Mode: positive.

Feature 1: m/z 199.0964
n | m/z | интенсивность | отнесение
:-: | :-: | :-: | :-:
1 | 79.0545 | 0.030 | 
2 | 83.0493 | 0.032 | 
3 | 91.0543 | 0.021 | 
4 | 93.0700 | 0.130 | C7H9+
5 | 95.0492 | 0.691 | C6H7O+
6 | 97.0649 | 0.121 | C6H9O+
7 | 99.0441 | 0.273 | C5H7O2+
8 | 107.0856 | 0.069 | C8H11+ (C2H4O4 lost)
9 | 109.0649 | 0.041 | C7H9O+ (C3H6O3 lost)
10 | 111.0805 | 0.147 | C7H11O+ (C3H4O3 lost)
11 | 117.0698 | 0.054 | C9H9+ (CH6O4 lost)
12 | 121.0648 | 0.081 | C8H9O+ (C2H6O3 lost)
13 | 135.0805 | 0.391 | C9H11O+ (CH2O2 + H2O lost)
14 | 139.0754 | 0.151 | C8H11O2+ (C2H4O2 lost)
15 | 145.0649 | 0.028 | 
16 | 153.0911 | 0.181 | C9H13O2+ (CH2O2 lost)
17 | 163.0755 | 0.432 | C10H11O2+ (2 H2O lost)
18 | 181.0860 | 1.000 | C10H13O3+ (H2O lost)
19 | 199.0965 | 0.035 | C10H15O4+ precursor
ID: The ion is C10H15O4+. Confidence 1.00. Retention 234 s.

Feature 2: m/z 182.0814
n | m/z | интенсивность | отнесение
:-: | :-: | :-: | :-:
1 | 95.0492 | 0.047 | C6H7O+ (C3H5NO2 lost)
2 | 123.0440 | 0.149 | C7H7O2+ (C2H5NO lost)
3 | 140.0707 | 0.919 | C7H10NO2+ (C2H2O lost)
4 | 141.0546 | 1.000 | C7H9O3+ (C2H3N lost)
ID: The ion is C9H12NO3+. Confidence 1.00. Retention 231 s.

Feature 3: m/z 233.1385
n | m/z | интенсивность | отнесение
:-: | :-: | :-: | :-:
1 | 85.0651 | 0.041 | C5H9O+
2 | 95.0856 | 0.076 | C7H11+
3 | 99.0441 | 0.094 | C5H7O2+
4 | 101.0599 | 0.038 | 
5 | 105.0703 | 0.041 | C8H9+
6 | 109.0650 | 0.053 | C7H9O+
7 | 109.1012 | 0.041 | C8H13+
8 | 111.0443 | 0.064 | C6H7O2+
9 | 115.0391 | 0.097 | C5H7O3+
10 | 117.0543 | 0.093 | C5H9O3+
11 | 119.0852 | 0.093 | C9H11+
12 | 121.0651 | 0.035 | 
13 | 123.0805 | 0.860 | C8H11O+
14 | 137.0962 | 0.384 | C9H13O+ (C2H8O4 lost)
15 | 147.0807 | 0.051 | C10H11O+ (CH10O4 lost)
16 | 153.0913 | 0.041 | C9H13O2+ (C2H8O3 lost)
17 | 155.1064 | 0.127 | C9H15O2+ (C2H6O3 lost)
18 | 165.0911 | 1.000 | C10H13O2+ (CH8O3 lost)
19 | 170.1177 | 0.208 | 
20 | 183.1016 | 0.204 | C10H15O3+ (CH6O2 lost)
21 | 197.1176 | 0.134 | C11H17O3+ (2 H2O lost)
22 | 201.1127 | 0.104 | C10H17O4+ (CH4O lost)
ID: C11H21O5+; most likely C11H20O5 as [M+H]+. No structure assigned. Confidence 0.94. Retention 258 s.

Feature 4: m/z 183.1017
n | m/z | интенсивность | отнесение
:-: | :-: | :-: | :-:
1 | 81.0701 | 0.022 | 
2 | 91.0544 | 0.024 | 
3 | 93.0700 | 0.048 | C7H9+ (C3H6O3 lost)
4 | 95.0856 | 0.400 | C7H11+ (C3H4O3 lost)
5 | 105.0700 | 0.048 | C8H9+ (C2H6O3 lost)
6 | 109.0649 | 0.021 | 
7 | 109.1013 | 0.024 | 
8 | 113.9638 | 0.106 | 
9 | 119.0857 | 0.196 | C9H11+ (CH2O2 + H2O lost)
10 | 121.1013 | 0.182 | C9H13+ (CH2O3 lost)
11 | 123.0805 | 1.000 | C8H11O+ (C2H4O2 lost)
12 | 125.0598 | 0.025 | 
13 | 131.9744 | 0.034 | 
14 | 137.0963 | 0.032 | 
15 | 141.9589 | 0.024 | 
16 | 147.0806 | 0.296 | C10H11O+ (2 H2O lost)
17 | 159.9693 | 0.021 | 
18 | 165.0912 | 0.378 | C10H13O2+ (H2O lost)
19 | 183.1017 | 0.031 | C10H15O3+ precursor
ID: C10H15O3+; most likely C10H14O3 as [M+H]+. No structure assigned. Confidence 0.89. Retention 268 s.

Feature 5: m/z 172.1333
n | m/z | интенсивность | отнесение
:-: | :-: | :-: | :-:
1 | 81.0701 | 0.050 | C6H9+ (C3H9NO2 lost)
2 | 83.0857 | 0.048 | C6H11+ (C3H7NO2 lost)
3 | 85.0650 | 0.021 | 
4 | 91.0543 | 0.029 | 
5 | 93.0700 | 0.030 | 
6 | 95.0856 | 0.066 | C7H11+ (C2H7NO2 lost)
7 | 109.1013 | 1.000 | C8H13+ (CH5NO2 lost)
8 | 111.0805 | 0.048 | C7H11O+ (C2H7NO lost)
9 | 112.0838 | 0.038 | 
10 | 119.0856 | 0.086 | C9H11+ (2 H2O + NH3 lost)
11 | 126.0995 | 0.029 | 
12 | 137.0962 | 0.065 | C9H13O+ (H2O + NH3 lost)
13 | 155.1068 | 0.197 | C9H15O2+ (NH3 lost)
14 | 172.1334 | 0.028 | C9H18NO2+ precursor
ID: The ion is C9H18NO2+. Confidence 1.00. Retention 260 s.

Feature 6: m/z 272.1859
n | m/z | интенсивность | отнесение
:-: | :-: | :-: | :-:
1 | 100.1121 | 0.046 | C6H14N+
2 | 109.0648 | 0.060 | C7H9O+
3 | 111.0442 | 0.168 | C6H7O2+
4 | 123.0806 | 0.119 | C8H11O+
5 | 127.0755 | 0.111 | C7H11O2+
6 | 151.0756 | 0.063 | 
7 | 169.0862 | 1.000 | C9H13O3+
8 | 177.0916 | 0.028 | 
9 | 191.1068 | 0.047 | C12H15O2+ (C2H11NO2 lost)
10 | 209.1175 | 0.070 | C12H17O3+ (C2H9NO lost)
11 | 209.1650 | 0.034 | 
12 | 219.1014 | 0.063 | 
13 | 227.1285 | 0.092 | C12H19O4+ (C2H7N lost)
14 | 227.1761 | 0.113 | 
15 | 237.1122 | 0.106 | 
16 | 255.1247 | 0.055 | 
ID: The ion is C14H26NO4+. Confidence 0.92. Retention 246 s.

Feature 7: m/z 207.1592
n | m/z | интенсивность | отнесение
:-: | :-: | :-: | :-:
1 | 81.0701 | 0.061 | C6H9+
2 | 87.0440 | 0.152 | C4H7O2+
3 | 89.0599 | 0.096 | C4H9O2+
4 | 95.0491 | 0.055 | C6H7O+
5 | 99.0805 | 0.057 | C6H11O+
6 | 103.0390 | 1.000 | C4H7O3+
7 | 103.0753 | 0.112 | C5H11O2+
8 | 105.0699 | 0.062 | C8H9+
9 | 107.0855 | 0.051 | C8H11+
10 | 117.0912 | 0.163 | C6H13O2+ (C4H10O2 lost)
11 | 119.0854 | 0.073 | C9H11+ (CH12O4 lost)
12 | 131.1068 | 0.886 | C7H15O2+ (C3H8O2 lost)
13 | 133.1016 | 0.055 | 
14 | 147.0807 | 0.079 | 
15 | 149.0961 | 0.115 | 
16 | 149.1174 | 0.089 | C7H17O3+ (C3H6O lost)
17 | 151.0754 | 0.051 | 
18 | 161.0965 | 0.106 | 
19 | 165.0910 | 0.066 | 
20 | 189.0909 | 0.061 | 
21 | 189.1282 | 0.067 | 
22 | 190.0857 | 0.059 | 
ID: C10H23O4+; most likely C10H22O4 as [M+H]+. No structure assigned. Confidence 0.93. Retention 268 s.

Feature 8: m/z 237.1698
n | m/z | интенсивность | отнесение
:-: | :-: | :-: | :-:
1 | 93.0700 | 0.035 | 
2 | 99.0443 | 0.029 | 
3 | 99.0806 | 0.027 | 
4 | 101.0598 | 0.075 | C5H9O2+
5 | 103.0755 | 1.000 | C5H11O2+
6 | 107.0854 | 0.036 | 
7 | 117.0912 | 0.194 | C6H13O2+
8 | 121.0655 | 0.030 | 
9 | 145.1013 | 0.025 | 
10 | 149.0234 | 0.058 | 
11 | 149.0963 | 0.031 | 
12 | 161.0964 | 0.029 | 
13 | 161.1176 | 0.124 | C8H17O3+ (C3H8O2 lost)
14 | 165.0912 | 0.024 | 
15 | 173.1322 | 0.027 | 
16 | 177.0913 | 0.062 | 
17 | 178.0953 | 0.052 | 
18 | 191.1057 | 0.026 | 
19 | 213.9220 | 0.032 | 
20 | 219.1015 | 0.041 | 
21 | 219.1388 | 0.051 | 
22 | 237.1691 | 0.110 | C11H25O5+ precursor
ID: C11H25O5+; most likely C11H24O5 as [M+H]+. No structure assigned. Class: Organooxygen compounds. Confidence 0.93. Retention 241 s.
Structure candidates for C11H24O5 [M+H]+, most likely first: CC(O)COC(C)COC(C)COCCO 29%; CC(CO)OCC(C)OCC(C)OCCO (in silico) 6%; not listed 65%

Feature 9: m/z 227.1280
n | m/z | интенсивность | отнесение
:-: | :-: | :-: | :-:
1 | 83.0494 | 0.040 | C5H7O+
2 | 85.0649 | 0.033 | 
3 | 99.0806 | 0.053 | C6H11O+
4 | 100.1122 | 0.180 | 
5 | 109.0649 | 0.176 | C7H9O+
6 | 111.0442 | 0.513 | C6H7O2+
7 | 123.0805 | 0.285 | C8H11O+
8 | 127.0755 | 0.263 | C7H11O2+
9 | 151.0755 | 0.156 | C9H11O2+ (C3H8O2 lost)
10 | 169.0861 | 1.000 | C9H13O3+ (C3H6O lost)
11 | 209.1174 | 0.069 | C12H17O3+ (H2O lost)
12 | 209.1649 | 0.063 | 
ID: C12H19O4+; most likely C12H18O4 as [M+H]+. No structure assigned. Confidence 0.86. Retention 245 s.

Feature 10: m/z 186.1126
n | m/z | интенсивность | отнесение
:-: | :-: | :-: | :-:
1 | 79.0545 | 0.023 | 
2 | 81.0701 | 0.124 | C6H9+
3 | 109.0649 | 1.000 | C7H9O+ (C2H7NO2 lost)
4 | 111.0441 | 0.073 | C6H7O2+ (C3H9NO lost)
5 | 123.0805 | 0.194 | C8H11O+ (CH5NO2 lost)
6 | 169.0860 | 0.216 | C9H13O3+ (NH3 lost)
ID: The ion is C9H16NO3+. Confidence 1.00. Retention 256 s.

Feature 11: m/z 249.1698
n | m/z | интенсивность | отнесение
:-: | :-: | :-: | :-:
1 | 75.0444 | 0.161 | C3H7O2+
2 | 87.0806 | 0.030 | 
3 | 97.0649 | 0.323 | C6H9O+
4 | 99.0440 | 0.022 | 
5 | 99.0806 | 0.020 | 
6 | 107.0856 | 0.030 | 
7 | 109.0647 | 0.039 | 
8 | 111.0440 | 0.039 | 
9 | 115.0755 | 1.000 | C6H11O2+
10 | 117.0913 | 0.088 | C6H13O2+
11 | 131.0856 | 0.032 | 
12 | 133.0860 | 0.042 | C6H13O3+
13 | 143.0703 | 0.022 | 
14 | 149.0964 | 0.097 | C10H13O+
15 | 155.0706 | 0.026 | 
16 | 161.0960 | 0.021 | 
17 | 171.1170 | 0.029 | 
18 | 189.1277 | 0.043 | 
19 | 213.1281 | 0.020 | 
20 | 231.1380 | 0.038 | 
21 | 231.1589 | 0.026 | 
22 | 249.1664 | 0.022 | 
ID: The ion is C12H25O5+. Confidence 1.00. Retention 271 s.

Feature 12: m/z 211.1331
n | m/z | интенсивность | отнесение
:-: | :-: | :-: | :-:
1 | 81.0702 | 0.074 | C6H9+
2 | 93.0700 | 0.157 | C7H9+
3 | 95.0858 | 0.110 | C7H11+
4 | 99.0442 | 0.433 | C5H7O2+
5 | 105.0336 | 0.094 | C7H5O+
6 | 107.0857 | 0.135 | C8H11+
7 | 109.0650 | 0.347 | C7H9O+
8 | 111.0805 | 0.072 | C7H11O+
9 | 119.0856 | 0.085 | C9H11+ (C3H8O3 lost)
10 | 123.0805 | 0.141 | C8H11O+ (C4H8O2 lost)
11 | 133.1013 | 0.203 | C10H13+ (C2H6O3 lost)
12 | 135.0805 | 0.240 | C9H11O+ (C3H8O2 lost)
13 | 135.1169 | 0.075 | C10H15+ (C2H4O3 lost)
14 | 141.0910 | 0.101 | C8H13O2+ (C4H6O lost)
15 | 149.0599 | 0.184 | C9H9O2+ (C3H10O lost)
16 | 151.1119 | 0.112 | C10H15O+ (C2H4O2 lost)
17 | 153.0912 | 1.000 | C9H13O2+ (C3H6O lost)
18 | 165.0914 | 0.088 | C10H13O2+ (C2H6O lost)
19 | 175.1119 | 0.100 | C12H15O+ (2 H2O lost)
20 | 175.1483 | 0.082 | 
21 | 193.1225 | 0.228 | C12H17O2+ (H2O lost)
22 | 211.1329 | 0.101 | C12H19O3+ precursor
ID: The ion is C12H19O3+. Confidence 1.00. Retention 252 s.

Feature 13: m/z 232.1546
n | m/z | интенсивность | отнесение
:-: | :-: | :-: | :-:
1 | 95.0492 | 0.156 | C6H7O+
2 | 107.0857 | 0.319 | C8H11+
3 | 109.0651 | 0.158 | C7H9O+
4 | 109.1011 | 0.148 | C8H13+
5 | 119.0853 | 0.129 | C9H11+
6 | 123.0807 | 0.134 | C8H11O+
7 | 133.1013 | 0.313 | C10H13+ (CH9NO4 lost)
8 | 137.0961 | 0.300 | C9H13O+ (C2H9NO3 lost)
9 | 151.1120 | 0.553 | C10H15O+ (CH7NO3 lost)
10 | 155.0705 | 0.293 | C8H11O3+ (C3H11NO lost)
11 | 161.0965 | 0.213 | C11H13O+ (H9NO3 lost)
12 | 170.1166 | 0.126 | 
13 | 171.1212 | 0.243 | 
14 | 173.0967 | 0.326 | 
15 | 179.1068 | 1.000 | C11H15O2+ (2 H2O + NH3 lost)
16 | 196.1331 | 0.448 | C11H18NO2+ (2 H2O lost)
17 | 197.0807 | 0.138 | 
18 | 197.1172 | 0.988 | C11H17O3+ (H2O + NH3 lost)
19 | 208.9550 | 0.150 | 
20 | 214.1435 | 0.732 | C11H20NO3+ (H2O lost)
21 | 215.0918 | 0.263 | 
22 | 215.1279 | 0.278 | C11H19O4+ (NH3 lost)
ID: The ion is C11H22NO4+. Confidence 1.00. Retention 249 s.

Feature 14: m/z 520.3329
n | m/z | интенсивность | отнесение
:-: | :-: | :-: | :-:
1 | 87.0442 | 0.101 | C4H7O2+
2 | 89.0598 | 1.000 | C4H9O2+ (piece *CCOCCO)
3 | 131.0703 | 0.035 | C6H11O3+
4 | 133.0860 | 0.699 | C6H13O3+ (piece *CCOCCOCCO)
5 | 175.0966 | 0.022 | C8H15O4+
6 | 177.1122 | 0.174 | C8H17O4+ (piece *CCOCCOCCOCCO)
7 | 221.1385 | 0.033 | C10H21O5+ (piece *CCOCCOCCOCCOCCO)
8 | 503.3064 | 0.120 | C22H47O12+ (NH3 lost)
ID: Putatively undecaethylene glycol (C22H46O12, [M+NH4]+): OCCOCCOCCOCCOCCOCCOCCOCCOCCOCCOCCO A positional isomer or stereoisomer could give the same spectrum. (Organooxygen compounds). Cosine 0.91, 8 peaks. Retention 259 s.

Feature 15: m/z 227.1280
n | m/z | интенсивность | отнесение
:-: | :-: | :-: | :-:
1 | 79.0545 | 0.052 | C6H7+
2 | 83.0858 | 0.023 | 
3 | 93.0700 | 0.139 | C7H9+
4 | 100.1122 | 0.678 | 
5 | 107.0857 | 0.308 | C8H11+
6 | 109.0650 | 0.155 | C7H9O+
7 | 117.0548 | 0.098 | C5H9O3+
8 | 117.0699 | 0.085 | C9H9+
9 | 123.0808 | 0.020 | 
10 | 135.0806 | 0.310 | C9H11O+ (C3H8O3 lost)
11 | 137.0961 | 0.036 | 
12 | 149.0964 | 0.022 | 
13 | 153.0561 | 0.038 | 
14 | 153.0912 | 1.000 | C9H13O2+ (C3H6O2 lost)
15 | 191.1067 | 0.020 | 
16 | 209.1177 | 0.116 | C12H17O3+ (H2O lost)
17 | 209.1653 | 0.221 | 
18 | 213.0758 | 0.026 | 
19 | 227.1281 | 0.346 | C12H19O4+ precursor
ID: C12H19O4+; most likely C12H18O4 as [M+H]+. No structure assigned. Confidence 0.96. Retention 272 s.

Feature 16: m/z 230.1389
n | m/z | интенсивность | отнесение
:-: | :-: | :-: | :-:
1 | 93.0697 | 0.021 | 
2 | 95.0856 | 0.022 | 
3 | 97.0649 | 0.220 | C6H9O+
4 | 99.0441 | 0.487 | C5H7O2+
5 | 107.0857 | 0.046 | C8H11+
6 | 109.0650 | 0.023 | 
7 | 121.1012 | 0.022 | 
8 | 125.0959 | 0.023 | 
9 | 130.1227 | 0.170 | 
10 | 135.0806 | 0.051 | C9H11O+ (C2H9NO3 lost)
11 | 149.0962 | 0.179 | C10H13O+ (CH7NO3 lost)
12 | 153.0911 | 0.145 | C9H13O2+ (C2H7NO2 lost)
13 | 167.1071 | 0.062 | C10H15O2+ (CH5NO2 lost)
14 | 174.1128 | 0.025 | 
15 | 177.0911 | 0.253 | C11H13O2+ (2 H2O + NH3 lost)
16 | 195.1016 | 1.000 | C11H15O3+ (H2O + NH3 lost)
17 | 212.2009 | 0.041 | 
18 | 213.1123 | 0.577 | C11H17O4+ (NH3 lost)
19 | 230.1389 | 0.097 | C11H20NO4+ precursor
ID: The ion is C11H20NO4+. Class: Lactones. Confidence 1.00. Retention 255 s.

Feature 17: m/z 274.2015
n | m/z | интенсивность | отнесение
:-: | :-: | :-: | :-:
1 | 93.0697 | 0.140 | C7H9+
2 | 99.0440 | 0.173 | C5H7O2+
3 | 109.0648 | 0.306 | C7H9O+
4 | 109.1010 | 0.276 | C8H13+
5 | 133.1010 | 0.308 | C10H13+
6 | 135.1168 | 0.137 | C10H15+
7 | 147.1167 | 0.152 | C11H15+
8 | 151.1116 | 0.153 | 
9 | 153.0912 | 0.378 | 
10 | 155.1064 | 0.138 | C9H15O2+
11 | 167.1068 | 0.139 | 
12 | 175.1113 | 0.228 | C12H15O+ (C2H13NO3 lost)
13 | 179.1070 | 1.000 | C11H15O2+ (C3H13NO2 lost)
14 | 193.1226 | 0.811 | C12H17O2+ (C2H11NO2 lost)
15 | 203.1071 | 0.135 | 
16 | 209.1161 | 0.250 | 
17 | 211.1332 | 0.500 | C12H19O3+ (C2H9NO lost)
18 | 215.0705 | 0.770 | 
19 | 215.1059 | 0.227 | 
20 | 221.1185 | 0.459 | 
21 | 239.1285 | 0.889 | 
22 | 257.1374 | 0.264 | 
ID: The ion is C14H28NO4+. Confidence 0.99. Retention 273 s.

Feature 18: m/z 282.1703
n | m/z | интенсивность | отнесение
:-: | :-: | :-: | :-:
1 | 91.0543 | 0.123 | C7H7+
2 | 117.0699 | 0.367 | C9H9+
3 | 119.0856 | 0.067 | C9H11+
4 | 131.0493 | 0.625 | C9H7O+
5 | 135.0441 | 1.000 | C8H7O2+
6 | 145.0649 | 0.036 | 
7 | 161.0599 | 0.589 | 
8 | 163.0755 | 0.739 | C10H11O2+
9 | 175.0756 | 0.065 | 
10 | 282.1703 | 0.700 | C15H24NO4+ precursor
ID: The ion is C15H24NO4+. Confidence 0.96. Retention 233 s.

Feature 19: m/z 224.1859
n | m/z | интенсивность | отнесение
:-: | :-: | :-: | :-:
1 | 79.0545 | 0.064 | C6H7+
2 | 91.0753 | 0.072 | C4H11O2+
3 | 93.0701 | 0.154 | C7H9+
4 | 99.0805 | 0.038 | 
5 | 103.0394 | 0.026 | 
6 | 113.9638 | 0.080 | 
7 | 115.0754 | 0.065 | C6H11O2+
8 | 117.0911 | 1.000 | C6H13O2+
9 | 121.0648 | 0.094 | 
10 | 131.1068 | 0.664 | C7H15O2+ (C3H11NO2 lost)
11 | 137.9644 | 0.032 | 
12 | 141.9585 | 0.049 | 
13 | 155.9747 | 0.075 | 
14 | 156.9830 | 0.042 | 
15 | 159.9695 | 0.033 | 
16 | 165.0550 | 0.167 | 
17 | 175.1330 | 0.217 | C9H19O3+ (CH7NO lost)
18 | 177.9563 | 0.060 | 
19 | 200.9721 | 0.052 | 
20 | 201.0975 | 0.052 | 
21 | 207.1593 | 0.624 | C10H23O4+ (NH3 lost)
22 | 219.1084 | 0.063 | 
ID: C10H26NO4+; most likely C10H22O4 as [M+NH4]+. No structure assigned. Class: Organooxygen compounds. Confidence 0.98. Retention 273 s.

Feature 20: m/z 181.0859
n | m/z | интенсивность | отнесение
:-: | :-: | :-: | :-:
1 | 79.0546 | 0.060 | C6H7+
2 | 83.0495 | 0.060 | C5H7O+ (C5H6O2 lost)
3 | 91.0543 | 0.069 | 
4 | 93.0699 | 0.206 | C7H9+ (C3H4O3 lost)
5 | 95.0493 | 0.335 | C6H7O+ (C4H6O2 lost)
6 | 97.0649 | 0.039 | C6H9O+ (C4H4O2 lost)
7 | 99.0442 | 0.375 | 
8 | 107.0492 | 0.046 | C7H7O+ (C3H6O2 lost)
9 | 107.0856 | 0.128 | C8H11+ (C2H2O3 lost)
10 | 109.0648 | 0.031 | 
11 | 111.0806 | 0.158 | C7H11O+ (C3H2O2 lost)
12 | 111.9686 | 0.046 | 
13 | 117.0699 | 0.122 | 
14 | 121.0649 | 0.160 | C8H9O+ (C2H4O2 lost)
15 | 123.0440 | 0.048 | C7H7O2+ (C3H6O lost)
16 | 123.0804 | 0.031 | C8H11O+ (C2H2O2 lost)
17 | 135.0805 | 0.662 | C9H11O+ (CH2O2 lost)
18 | 139.0753 | 0.106 | C8H11O2+ (C2H2O lost)
19 | 145.0653 | 0.035 | 
20 | 153.0911 | 0.197 | C9H13O2+ (CO lost)
21 | 163.0755 | 0.568 | C10H11O2+ (H2O lost)
22 | 181.0859 | 1.000 | C10H13O3+ precursor
ID: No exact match. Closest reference: 3,4-dihydroxyphenylglycol, OCC(O)c1ccc(O)c(O)c1 ([M+H-H2O]+ 153.0546), shifted by +28.0313 (+C2H4). 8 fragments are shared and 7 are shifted. Ion formula C10H13O3+. Treat the relationship as a lead only. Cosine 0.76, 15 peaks. Retention 234 s.

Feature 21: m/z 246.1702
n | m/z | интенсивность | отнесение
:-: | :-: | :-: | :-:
1 | 81.0701 | 0.074 | C6H9+
2 | 93.0699 | 0.058 | C7H9+
3 | 95.0857 | 0.094 | C7H11+
4 | 109.1013 | 1.000 | C8H13+
5 | 119.0857 | 0.131 | C9H11+
6 | 121.1013 | 0.092 | C9H13+
7 | 123.0804 | 0.071 | C8H11O+
8 | 137.0961 | 0.119 | C9H13O+
9 | 139.1119 | 0.265 | C9H15O+
10 | 154.1228 | 0.229 | C9H16NO+ (C3H8O3 lost)
11 | 155.1068 | 0.675 | C9H15O2+ (C3H9NO2 lost)
12 | 156.1386 | 0.246 | C9H18NO+ (C3H6O3 lost)
13 | 165.0916 | 0.067 | C10H13O2+ (C2H11NO2 lost)
14 | 169.0861 | 0.290 | C9H13O3+ (C3H11NO lost)
15 | 172.1334 | 0.810 | C9H18NO2+ (C3H6O2 lost)
16 | 173.1174 | 0.881 | C9H17O3+ (C3H7NO lost)
17 | 174.1490 | 0.166 | C9H20NO2+ (C3H4O2 lost)
18 | 183.1017 | 0.248 | C10H15O3+ (C2H9NO lost)
19 | 211.0969 | 0.060 | 
20 | 229.1087 | 0.153 | 
21 | 229.1436 | 0.535 | C12H21O4+ (NH3 lost)
22 | 246.1682 | 0.172 | C12H24NO4+ precursor
ID: The ion is C12H24NO4+. Confidence 1.00. Retention 263 s.

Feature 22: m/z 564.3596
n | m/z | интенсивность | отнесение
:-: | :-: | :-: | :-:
1 | 87.0442 | 0.107 | C4H7O2+
2 | 89.0599 | 1.000 | C4H9O2+ (piece *CCOCCO)
3 | 131.0704 | 0.041 | C6H11O3+
4 | 133.0860 | 0.659 | C6H13O3+ (piece *CCOCCOCCO)
5 | 175.0966 | 0.022 | C8H15O4+
6 | 177.1123 | 0.167 | C8H17O4+ (piece *CCOCCOCCOCCO)
7 | 221.1385 | 0.026 | C10H21O5+ (piece *CCOCCOCCOCCOCCO)
8 | 547.3326 | 0.085 | C24H51O13+ (NH3 lost)
ID: Putatively dodecaethylene glycol (C24H50O13, [M+NH4]+): OCCOCCOCCOCCOCCOCCOCCOCCOCCOCCOCCOCCO A positional isomer or stereoisomer could give the same spectrum. Class: Organooxygen compounds. Retention 269 s.

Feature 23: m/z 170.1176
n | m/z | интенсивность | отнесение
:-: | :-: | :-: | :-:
1 | 79.0544 | 0.431 | C6H7+ (C3H9NO2 lost)
2 | 81.0701 | 0.134 | C6H9+ (C3H7NO2 lost)
3 | 82.0653 | 0.028 | 
4 | 83.0493 | 0.027 | 
5 | 83.0857 | 0.553 | C6H11+ (C3H5NO2 lost)
6 | 86.0601 | 0.123 | C4H8NO+ (C5H8O lost)
7 | 91.0542 | 0.039 | 
8 | 93.0699 | 0.188 | C7H9+ (C2H7NO2 lost)
9 | 97.1012 | 1.000 | C7H13+ (C2H3NO2 lost)
10 | 100.0757 | 0.061 | C5H10NO+ (C4H6O lost)
11 | 100.1120 | 0.131 | C6H14N+ (C3H2O2 lost)
12 | 107.0855 | 0.998 | C8H11+ (CH5NO2 lost)
13 | 109.1012 | 0.107 | C8H13+ (CH3NO2 lost)
14 | 111.0804 | 0.051 | C7H11O+ (C2H5NO lost)
15 | 117.0698 | 0.054 | C9H9+ (2 H2O + NH3 lost)
16 | 124.1121 | 0.522 | C8H14N+ (CH2O2 lost)
17 | 125.0961 | 0.984 | C8H13O+ (CH3NO lost)
18 | 135.0804 | 0.461 | C9H11O+ (H2O + NH3 lost)
19 | 142.1227 | 0.343 | C8H16NO+ (CO lost)
20 | 152.1070 | 0.172 | C9H14NO+ (H2O lost)
21 | 153.0910 | 0.202 | C9H13O2+ (NH3 lost)
22 | 170.1174 | 0.664 | C9H16NO2+ precursor
ID: The ion is C9H16NO2+. Confidence 1.00. Retention 249 s.

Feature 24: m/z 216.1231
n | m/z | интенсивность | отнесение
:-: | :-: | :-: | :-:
1 | 93.0700 | 0.023 | 
2 | 95.0492 | 0.122 | C6H7O+
3 | 97.0649 | 0.026 | 
4 | 99.0441 | 0.070 | C5H7O2+
5 | 111.0806 | 0.039 | 
6 | 135.0805 | 0.094 | C9H11O+ (CH7NO3 lost)
7 | 139.0754 | 0.079 | C8H11O2+ (C2H7NO2 lost)
8 | 153.0911 | 0.051 | C9H13O2+ (CH5NO2 lost)
9 | 163.0755 | 0.136 | C10H11O2+ (2 H2O + NH3 lost)
10 | 181.0860 | 1.000 | C10H13O3+ (H2O + NH3 lost)
11 | 199.0966 | 0.248 | C10H15O4+ (NH3 lost)
ID: The ion is C10H18NO4+. Confidence 1.00. Retention 234 s.

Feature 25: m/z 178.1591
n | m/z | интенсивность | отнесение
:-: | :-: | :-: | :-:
1 | 105.0700 | 1.000 | C8H9+ (C4H11N lost)
2 | 136.0758 | 0.035 | 
3 | 178.1591 | 0.342 | C12H20N+ precursor
ID: The ion is C12H20N+. Confidence 0.98. Retention 236 s.

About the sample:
Mass spectrometer: Q Exactive
Study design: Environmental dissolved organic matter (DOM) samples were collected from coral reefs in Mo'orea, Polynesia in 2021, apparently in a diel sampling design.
Run type: blank
Title: Moorea2021 Diel PearlJam Recharge
MassIVE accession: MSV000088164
